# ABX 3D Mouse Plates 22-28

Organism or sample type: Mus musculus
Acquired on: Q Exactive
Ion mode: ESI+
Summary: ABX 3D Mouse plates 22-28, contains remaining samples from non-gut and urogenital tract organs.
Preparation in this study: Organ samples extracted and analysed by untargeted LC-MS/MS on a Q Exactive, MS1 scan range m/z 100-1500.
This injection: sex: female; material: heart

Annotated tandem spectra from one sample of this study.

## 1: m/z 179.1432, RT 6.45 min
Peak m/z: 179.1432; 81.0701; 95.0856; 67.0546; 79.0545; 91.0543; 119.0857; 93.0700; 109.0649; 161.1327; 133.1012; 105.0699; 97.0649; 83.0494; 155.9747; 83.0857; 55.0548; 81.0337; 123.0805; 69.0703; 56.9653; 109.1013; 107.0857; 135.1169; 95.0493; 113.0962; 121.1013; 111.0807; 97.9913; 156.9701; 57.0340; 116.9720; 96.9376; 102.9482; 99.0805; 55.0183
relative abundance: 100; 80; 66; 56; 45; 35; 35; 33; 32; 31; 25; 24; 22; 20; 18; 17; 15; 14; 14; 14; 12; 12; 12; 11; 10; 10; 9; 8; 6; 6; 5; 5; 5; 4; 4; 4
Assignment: The ion is C12H19O+. Confidence 0.99.
Peak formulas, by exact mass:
55.0183: C3H3O+
55.0548: C4H7+
57.0340: C3H5O+
67.0546: C5H7+
69.0703: C5H9+
79.0545: C6H7+
81.0337: C5H5O+ (loss of C7H14)
81.0701: C6H9+ (loss of C6H10O)
83.0494: C5H7O+ (loss of C7H12)
83.0857: C6H11+ (loss of C6H8O)
91.0543: C7H7+ (loss of C5H12O)
93.0700: C7H9+ (loss of C5H10O)
95.0493: C6H7O+ (loss of C6H12)
95.0856: C7H11+ (loss of C5H8O)
97.0649: C6H9O+ (loss of C6H10)
99.0805: C6H11O+ (loss of C6H8)
105.0699: C8H9+ (loss of C4H10O)
107.0857: C8H11+ (loss of C4H8O)
109.0649: C7H9O+ (loss of C5H10)
109.1013: C8H13+ (loss of C4H6O)
111.0807: C7H11O+ (loss of C5H8)
113.0962: C7H13O+ (loss of C5H6)
119.0857: C9H11+ (loss of C3H8O)
121.1013: C9H13+ (loss of C3H6O)
123.0805: C8H11O+ (loss of C4H8)
133.1012: C10H13+ (loss of C2H6O)
135.1169: C10H15+ (loss of C2H4O)
161.1327: C12H17+ (loss of H2O)
179.1432: C12H19O+ (precursor)

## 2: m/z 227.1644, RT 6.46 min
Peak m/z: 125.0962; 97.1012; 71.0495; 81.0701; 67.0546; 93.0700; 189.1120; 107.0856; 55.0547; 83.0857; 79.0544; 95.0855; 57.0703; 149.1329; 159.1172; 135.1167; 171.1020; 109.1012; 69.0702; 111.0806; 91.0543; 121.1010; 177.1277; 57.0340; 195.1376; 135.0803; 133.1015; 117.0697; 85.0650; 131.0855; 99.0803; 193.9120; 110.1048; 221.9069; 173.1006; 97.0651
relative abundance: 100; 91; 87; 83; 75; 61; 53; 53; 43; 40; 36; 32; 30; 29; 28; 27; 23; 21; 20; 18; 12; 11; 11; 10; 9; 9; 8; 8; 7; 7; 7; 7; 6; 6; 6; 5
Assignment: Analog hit: Dodecanedioic acid | O=C(O)CCCCCCCCCCC(=O)O | [M+H-H2O]+ | delta +14.0157 | +CH2. Ion formula C13H23O3+. Suggests one more CH2 (methylated form or homolog). The scaffold is a hypothesis.
Peak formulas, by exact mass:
55.0547: C4H7+
57.0340: C3H5O+
57.0703: C4H9+
67.0546: C5H7+
69.0702: C5H9+
71.0495: C4H7O+
79.0544: C6H7+
81.0701: C6H9+
83.0857: C6H11+
85.0650: C5H9O+
91.0543: C7H7+
93.0700: C7H9+
95.0855: C7H11+
97.0651: C6H9O+
97.1012: C7H13+
99.0803: C6H11O+
107.0856: C8H11+
109.1012: C8H13+
111.0806: C7H11O+
117.0697: C9H9+
121.1010: C9H13+
125.0962: C8H13O+
131.0855: C10H11+ (loss of C3H12O3)
133.1015: C10H13+ (loss of C3H10O3)
135.1167: C10H15+ (loss of C3H8O3)
149.1329: C11H17+ (loss of C2H6O3)
159.1172: C12H15+ (loss of CH8O3)

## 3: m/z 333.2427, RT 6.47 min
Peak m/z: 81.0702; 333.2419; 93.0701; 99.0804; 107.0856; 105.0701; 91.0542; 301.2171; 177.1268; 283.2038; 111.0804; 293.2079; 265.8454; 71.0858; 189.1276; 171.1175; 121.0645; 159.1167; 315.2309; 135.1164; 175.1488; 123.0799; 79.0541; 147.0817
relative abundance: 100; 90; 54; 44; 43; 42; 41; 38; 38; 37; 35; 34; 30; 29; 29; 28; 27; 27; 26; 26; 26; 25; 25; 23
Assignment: The ion is C21H33O3+. Confidence 1.00.
Peak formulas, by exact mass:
71.0858: C5H11+
79.0541: C6H7+
81.0702: C6H9+
91.0542: C7H7+
93.0701: C7H9+
99.0804: C6H11O+
105.0701: C8H9+
107.0856: C8H11+
111.0804: C7H11O+
121.0645: C8H9O+
123.0799: C8H11O+
135.1164: C10H15+
159.1167: C12H15+
171.1175: C13H15+
175.1488: C13H19+
177.1268: C12H17O+
189.1276: C13H17O+
301.2171: C20H29O2+ (loss of CH4O)
315.2309: C21H31O2+ (loss of H2O)
333.2419: C21H33O3+ (precursor)

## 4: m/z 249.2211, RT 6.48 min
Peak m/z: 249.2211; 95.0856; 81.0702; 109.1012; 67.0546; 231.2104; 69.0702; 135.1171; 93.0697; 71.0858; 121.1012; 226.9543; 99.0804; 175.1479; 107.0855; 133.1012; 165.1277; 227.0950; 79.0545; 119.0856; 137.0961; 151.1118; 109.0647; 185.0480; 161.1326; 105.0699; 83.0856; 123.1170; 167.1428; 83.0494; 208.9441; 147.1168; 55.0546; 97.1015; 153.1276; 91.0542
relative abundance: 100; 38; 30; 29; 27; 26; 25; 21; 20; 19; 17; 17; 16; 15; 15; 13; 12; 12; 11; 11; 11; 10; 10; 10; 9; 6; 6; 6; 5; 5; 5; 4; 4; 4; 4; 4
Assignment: The ion is C17H29O+. Confidence 1.00.
Peak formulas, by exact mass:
55.0546: C4H7+
67.0546: C5H7+
69.0702: C5H9+
71.0858: C5H11+
79.0545: C6H7+
81.0702: C6H9+
83.0494: C5H7O+
83.0856: C6H11+
91.0542: C7H7+
93.0697: C7H9+
95.0856: C7H11+
97.1015: C7H13+
99.0804: C6H11O+
105.0699: C8H9+
107.0855: C8H11+
109.0647: C7H9O+
109.1012: C8H13+
119.0856: C9H11+
121.1012: C9H13+
123.1170: C9H15+
133.1012: C10H13+
135.1171: C10H15+
137.0961: C9H13O+
147.1168: C11H15+
151.1118: C10H15O+ (loss of C7H14)
153.1276: C10H17O+ (loss of C7H12)
161.1326: C12H17+ (loss of C5H12O)
165.1277: C11H17O+ (loss of C6H12)
167.1428: C11H19O+ (loss of C6H10)
175.1479: C13H19+ (loss of C4H10O)
231.2104: C17H27+ (loss of H2O)
249.2211: C17H29O+ (precursor)

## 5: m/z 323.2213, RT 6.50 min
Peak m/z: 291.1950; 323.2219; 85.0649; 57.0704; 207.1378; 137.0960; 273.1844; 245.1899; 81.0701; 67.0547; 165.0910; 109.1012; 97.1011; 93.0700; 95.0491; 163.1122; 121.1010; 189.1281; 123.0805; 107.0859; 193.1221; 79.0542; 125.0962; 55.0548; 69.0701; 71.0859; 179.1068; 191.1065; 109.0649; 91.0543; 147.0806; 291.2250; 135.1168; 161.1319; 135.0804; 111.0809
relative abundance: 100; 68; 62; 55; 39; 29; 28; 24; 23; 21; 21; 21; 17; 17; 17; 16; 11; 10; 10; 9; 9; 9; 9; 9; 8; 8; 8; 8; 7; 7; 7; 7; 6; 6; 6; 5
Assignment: The ion is C19H31O4+. Confidence 0.98.
Peak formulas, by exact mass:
55.0548: C4H7+
57.0704: C4H9+
67.0547: C5H7+
69.0701: C5H9+
71.0859: C5H11+
79.0542: C6H7+
81.0701: C6H9+
85.0649: C5H9O+
91.0543: C7H7+
93.0700: C7H9+
95.0491: C6H7O+
97.1011: C7H13+
107.0859: C8H11+
109.0649: C7H9O+
109.1012: C8H13+
111.0809: C7H11O+
121.1010: C9H13+
123.0805: C8H11O+
125.0962: C8H13O+
135.0804: C9H11O+
135.1168: C10H15+
137.0960: C9H13O+
147.0806: C10H11O+
161.1319: C12H17+
163.1122: C11H15O+
165.0910: C10H13O2+
179.1068: C11H15O2+
189.1281: C13H17O+
191.1065: C12H15O2+
193.1221: C12H17O2+
207.1378: C13H19O2+
245.1899: C17H25O+ (loss of C2H6O3)
273.1844: C18H25O2+ (loss of CH6O2)
291.1950: C18H27O3+ (loss of CH4O)
323.2219: C19H31O4+ (precursor)

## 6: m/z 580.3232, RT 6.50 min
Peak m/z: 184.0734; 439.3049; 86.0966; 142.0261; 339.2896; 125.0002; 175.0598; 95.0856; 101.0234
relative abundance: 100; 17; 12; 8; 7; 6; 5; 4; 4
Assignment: The ion is C27H51NO10P+. Class: Glycerophospholipids. Confidence 0.99.
Peak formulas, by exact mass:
86.0966: C5H12N+
125.0002: C2H6O4P+
142.0261: C2H9NO4P+
175.0598: C7H11O5+
184.0734: C5H15NO4P+
339.2896: C21H39O3+
439.3049: C25H43O6+

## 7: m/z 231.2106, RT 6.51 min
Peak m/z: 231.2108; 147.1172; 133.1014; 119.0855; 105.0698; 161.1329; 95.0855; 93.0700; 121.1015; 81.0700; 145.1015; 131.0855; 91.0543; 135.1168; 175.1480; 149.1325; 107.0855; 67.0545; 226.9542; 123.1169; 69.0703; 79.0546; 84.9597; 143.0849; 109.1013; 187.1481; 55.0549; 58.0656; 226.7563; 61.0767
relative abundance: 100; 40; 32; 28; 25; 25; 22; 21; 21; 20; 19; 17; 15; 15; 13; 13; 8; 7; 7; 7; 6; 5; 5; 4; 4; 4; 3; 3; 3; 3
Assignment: The ion is C17H27+. Confidence 1.00.
Peak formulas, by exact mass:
55.0549: C4H7+
67.0545: C5H7+
69.0703: C5H9+
79.0546: C6H7+
81.0700: C6H9+
91.0543: C7H7+
93.0700: C7H9+
95.0855: C7H11+
105.0698: C8H9+
107.0855: C8H11+
109.1013: C8H13+
119.0855: C9H11+
121.1015: C9H13+
123.1169: C9H15+
131.0855: C10H11+
133.1014: C10H13+ (loss of C7H14)
135.1168: C10H15+ (loss of C7H12)
145.1015: C11H13+ (loss of C6H14)
147.1172: C11H15+ (loss of C6H12)
149.1325: C11H17+ (loss of C6H10)
161.1329: C12H17+ (loss of C5H10)
175.1480: C13H19+ (loss of C4H8)
187.1481: C14H19+ (loss of C3H8)
231.2108: C17H27+ (precursor)

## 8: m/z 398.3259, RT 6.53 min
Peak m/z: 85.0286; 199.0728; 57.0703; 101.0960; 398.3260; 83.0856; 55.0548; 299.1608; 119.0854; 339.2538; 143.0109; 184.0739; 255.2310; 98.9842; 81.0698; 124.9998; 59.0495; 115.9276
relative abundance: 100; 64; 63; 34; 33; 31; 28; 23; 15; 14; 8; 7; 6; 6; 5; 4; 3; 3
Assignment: The ion is C23H44NO4+. Class: Fatty Acyls. Confidence 1.00.
Peak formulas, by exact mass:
55.0548: C4H7+
57.0703: C4H9+
81.0698: C6H9+
83.0856: C6H11+
85.0286: C4H5O2+
101.0960: C6H13O+
119.0854: C9H11+
255.2310: C16H31O2+
339.2538: C20H35O4+ (loss of C3H9N)
398.3260: C23H44NO4+ (precursor)

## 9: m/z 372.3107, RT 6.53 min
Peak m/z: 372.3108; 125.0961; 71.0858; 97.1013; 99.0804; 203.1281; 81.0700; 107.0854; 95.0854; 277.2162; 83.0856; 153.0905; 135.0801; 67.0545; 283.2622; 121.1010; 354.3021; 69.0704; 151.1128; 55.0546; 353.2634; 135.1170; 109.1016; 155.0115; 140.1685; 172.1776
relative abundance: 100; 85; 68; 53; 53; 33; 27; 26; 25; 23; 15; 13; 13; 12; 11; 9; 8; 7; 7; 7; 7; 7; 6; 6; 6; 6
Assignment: The ion is C21H42NO4+. Class: Fatty Acyls. Confidence 0.97.
Peak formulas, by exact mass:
55.0546: C4H7+
67.0545: C5H7+
69.0704: C5H9+
71.0858: C5H11+
81.0700: C6H9+
83.0856: C6H11+
95.0854: C7H11+
97.1013: C7H13+
99.0804: C6H11O+
107.0854: C8H11+
109.1016: C8H13+
121.1010: C9H13+
125.0961: C8H13O+
135.0801: C9H11O+
135.1170: C10H15+
151.1128: C10H15O+
153.0905: C9H13O2+
203.1281: C10H19O4+
277.2162: C18H29O2+ (loss of C3H13NO2)
283.2622: C18H35O2+ (loss of C3H7NO2)
372.3108: C21H42NO4+ (precursor)

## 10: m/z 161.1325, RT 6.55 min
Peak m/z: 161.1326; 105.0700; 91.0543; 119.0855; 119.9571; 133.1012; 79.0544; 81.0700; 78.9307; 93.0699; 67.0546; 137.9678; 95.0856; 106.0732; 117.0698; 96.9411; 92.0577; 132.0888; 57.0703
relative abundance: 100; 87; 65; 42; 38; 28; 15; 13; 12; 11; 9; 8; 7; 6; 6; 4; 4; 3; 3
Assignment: The ion is C12H17+. Confidence 1.00.
Peak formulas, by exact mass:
67.0546: C5H7+ (loss of C7H10)
79.0544: C6H7+ (loss of C6H10)
81.0700: C6H9+ (loss of C6H8)
91.0543: C7H7+ (loss of C5H10)
93.0699: C7H9+ (loss of C5H8)
95.0856: C7H11+ (loss of C5H6)
105.0700: C8H9+ (loss of C4H8)
117.0698: C9H9+ (loss of C3H8)
119.0855: C9H11+ (loss of C3H6)
133.1012: C10H13+ (loss of C2H4)
161.1326: C12H17+ (precursor)

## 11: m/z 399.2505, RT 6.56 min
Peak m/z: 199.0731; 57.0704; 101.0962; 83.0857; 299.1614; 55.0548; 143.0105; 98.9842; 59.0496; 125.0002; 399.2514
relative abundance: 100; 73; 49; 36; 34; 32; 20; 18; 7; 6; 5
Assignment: Tri(butoxyethyl)phosphate, CCCCOCCOP(=O)(OCCOCCCC)OCCOCCCC; C18H39O7P, [M+H]+. No standard was run. Class: Organic phosphoric acids and derivatives. Confidence 0.97.
Peak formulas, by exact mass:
55.0548: C4H7+
57.0704: C4H9+ (piece *CCCC)
59.0496: C3H7O+
83.0857: C6H11+
98.9842: H4O4P+
101.0962: C6H13O+ (piece *CCOCCCC)
125.0002: C2H6O4P+
143.0105: C2H8O5P+
199.0731: C6H16O5P+
299.1614: C12H28O6P+ (piece *OP(=O)(OCCOCCCC)OCCOCCCC)
399.2514: C18H40O7P+ (precursor)
Structure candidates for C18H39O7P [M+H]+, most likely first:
Tri(butoxyethyl)phosphate, CCCCOCCOP(=O)(OCCOCCCC)OCCOCCCC 0.97
other 0.03

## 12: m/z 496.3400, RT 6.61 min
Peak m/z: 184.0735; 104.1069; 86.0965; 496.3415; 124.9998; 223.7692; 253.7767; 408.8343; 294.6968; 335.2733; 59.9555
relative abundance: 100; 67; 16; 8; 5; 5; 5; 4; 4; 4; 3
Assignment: Fragments are those of a lysophosphatidylcholine. Mass fits LPC 16:0, C24H50NO7P, as [M+H]+.
Peak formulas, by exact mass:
86.0965: C5H12N+
104.1069: C5H14NO+
124.9998: C2H6O4P+
184.0735: C5H15NO4P+
496.3415: C24H51NO7P+ (precursor)

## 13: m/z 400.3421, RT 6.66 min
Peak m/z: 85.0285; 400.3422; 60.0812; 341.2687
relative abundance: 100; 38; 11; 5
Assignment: The ion is C23H46NO4+. Class: Fatty Acyls. Confidence 1.00.
Peak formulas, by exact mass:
60.0812: C3H10N+
85.0285: C4H5O2+
341.2687: C20H37O4+ (loss of C3H9N)
400.3422: C23H46NO4+ (precursor)

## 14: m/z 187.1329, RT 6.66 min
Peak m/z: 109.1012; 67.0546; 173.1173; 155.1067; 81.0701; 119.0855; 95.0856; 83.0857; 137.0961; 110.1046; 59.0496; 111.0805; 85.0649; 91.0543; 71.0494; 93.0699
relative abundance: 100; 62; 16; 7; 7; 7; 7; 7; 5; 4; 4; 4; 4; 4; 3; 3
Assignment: Likely formula C10H18O3 ([M+H]+, ion C10H19O3+). Confidence 0.99.
Peak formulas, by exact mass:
67.0546: C5H7+
81.0701: C6H9+
83.0857: C6H11+
95.0856: C7H11+ (loss of C3H8O3)
109.1012: C8H13+ (loss of C2H6O3)
119.0855: C9H11+ (loss of CH8O3)
137.0961: C9H13O+ (loss of CH6O2)
155.1067: C9H15O2+ (loss of CH4O)
173.1173: C9H17O3+ (loss of CH2)
Structure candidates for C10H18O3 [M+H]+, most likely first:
Methyl 9-oxononanoate, COC(=O)CCCCCCCC=O 0.18
other 0.82

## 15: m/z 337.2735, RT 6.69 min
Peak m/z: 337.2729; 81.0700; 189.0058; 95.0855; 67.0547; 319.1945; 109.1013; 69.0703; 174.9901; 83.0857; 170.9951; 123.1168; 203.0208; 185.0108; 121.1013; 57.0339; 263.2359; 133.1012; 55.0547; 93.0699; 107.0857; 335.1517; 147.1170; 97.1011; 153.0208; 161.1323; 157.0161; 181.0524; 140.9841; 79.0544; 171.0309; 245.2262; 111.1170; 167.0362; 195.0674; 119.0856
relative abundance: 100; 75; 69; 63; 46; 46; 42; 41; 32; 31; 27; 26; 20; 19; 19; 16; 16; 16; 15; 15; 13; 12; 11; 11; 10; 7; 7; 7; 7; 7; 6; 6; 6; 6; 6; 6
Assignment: The ion is C21H37O3+. Confidence 0.95.
Peak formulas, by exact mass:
55.0547: C4H7+
57.0339: C3H5O+
67.0547: C5H7+
69.0703: C5H9+
79.0544: C6H7+
81.0700: C6H9+
83.0857: C6H11+
93.0699: C7H9+
95.0855: C7H11+
97.1011: C7H13+
107.0857: C8H11+
109.1013: C8H13+
111.1170: C8H15+
119.0856: C9H11+
121.1013: C9H13+
123.1168: C9H15+
133.1012: C10H13+
147.1170: C11H15+
161.1323: C12H17+
245.2262: C18H29+ (loss of C3H8O3)
337.2729: C21H37O3+ (precursor)

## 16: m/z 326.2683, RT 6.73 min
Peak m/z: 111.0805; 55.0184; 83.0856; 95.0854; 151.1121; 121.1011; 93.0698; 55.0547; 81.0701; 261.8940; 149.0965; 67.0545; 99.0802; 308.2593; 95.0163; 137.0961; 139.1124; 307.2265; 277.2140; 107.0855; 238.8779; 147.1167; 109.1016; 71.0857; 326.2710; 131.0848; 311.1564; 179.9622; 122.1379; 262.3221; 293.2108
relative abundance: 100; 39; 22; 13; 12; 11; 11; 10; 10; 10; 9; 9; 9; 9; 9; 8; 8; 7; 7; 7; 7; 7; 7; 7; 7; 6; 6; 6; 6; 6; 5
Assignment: Best ion formula, uncertain: C19H36NO3+. Confidence 0.86.
Peak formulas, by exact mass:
55.0184: C3H3O+
55.0547: C4H7+
67.0545: C5H7+
71.0857: C5H11+
81.0701: C6H9+
83.0856: C6H11+
93.0698: C7H9+
95.0854: C7H11+
99.0802: C6H11O+
107.0855: C8H11+
109.1016: C8H13+
111.0805: C7H11O+
121.1011: C9H13+
131.0848: C10H11+
137.0961: C9H13O+
139.1124: C9H15O+
147.1167: C11H15+
149.0965: C10H13O+
151.1121: C10H15O+
308.2593: C19H34NO2+ (loss of H2O)
326.2710: C19H36NO3+ (precursor)

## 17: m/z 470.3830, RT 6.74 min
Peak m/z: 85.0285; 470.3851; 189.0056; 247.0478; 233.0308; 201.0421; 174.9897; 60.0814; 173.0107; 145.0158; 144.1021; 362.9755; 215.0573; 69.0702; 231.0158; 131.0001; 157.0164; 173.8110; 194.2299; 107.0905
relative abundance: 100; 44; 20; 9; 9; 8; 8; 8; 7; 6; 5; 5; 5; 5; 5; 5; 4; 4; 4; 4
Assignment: Level 3: CAR 20:1;O | C27H51NO5 | [M+H]+.
Peak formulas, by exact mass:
60.0814: C3H10N+
69.0702: C5H9+
85.0285: C4H5O2+
144.1021: C7H14NO2+
470.3851: C27H52NO5+ (precursor)

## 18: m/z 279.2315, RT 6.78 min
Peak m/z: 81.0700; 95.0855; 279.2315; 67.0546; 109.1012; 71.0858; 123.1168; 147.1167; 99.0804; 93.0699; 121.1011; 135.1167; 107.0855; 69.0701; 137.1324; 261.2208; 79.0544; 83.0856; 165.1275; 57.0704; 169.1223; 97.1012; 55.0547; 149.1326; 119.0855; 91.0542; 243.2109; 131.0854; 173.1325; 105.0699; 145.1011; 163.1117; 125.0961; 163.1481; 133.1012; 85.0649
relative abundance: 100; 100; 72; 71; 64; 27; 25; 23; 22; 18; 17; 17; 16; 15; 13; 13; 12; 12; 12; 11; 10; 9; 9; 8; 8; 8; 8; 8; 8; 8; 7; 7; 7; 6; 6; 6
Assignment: The ion is C18H31O2+. Class: Fatty Acyls. Confidence 1.00.
Peak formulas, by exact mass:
55.0547: C4H7+
57.0704: C4H9+
67.0546: C5H7+
69.0701: C5H9+
71.0858: C5H11+
79.0544: C6H7+
81.0700: C6H9+
83.0856: C6H11+
85.0649: C5H9O+
91.0542: C7H7+
93.0699: C7H9+
95.0855: C7H11+
97.1012: C7H13+
99.0804: C6H11O+
105.0699: C8H9+
107.0855: C8H11+
109.1012: C8H13+
119.0855: C9H11+
121.1011: C9H13+
123.1168: C9H15+
125.0961: C8H13O+
131.0854: C10H11+
133.1012: C10H13+
135.1167: C10H15+
137.1324: C10H17+
145.1011: C11H13+
147.1167: C11H15+
149.1326: C11H17+
163.1117: C11H15O+
163.1481: C12H19+
165.1275: C11H17O+
169.1223: C10H17O2+
243.2109: C18H27+ (loss of 2 H2O)
261.2208: C18H29O+ (loss of H2O)
279.2315: C18H31O2+ (precursor)
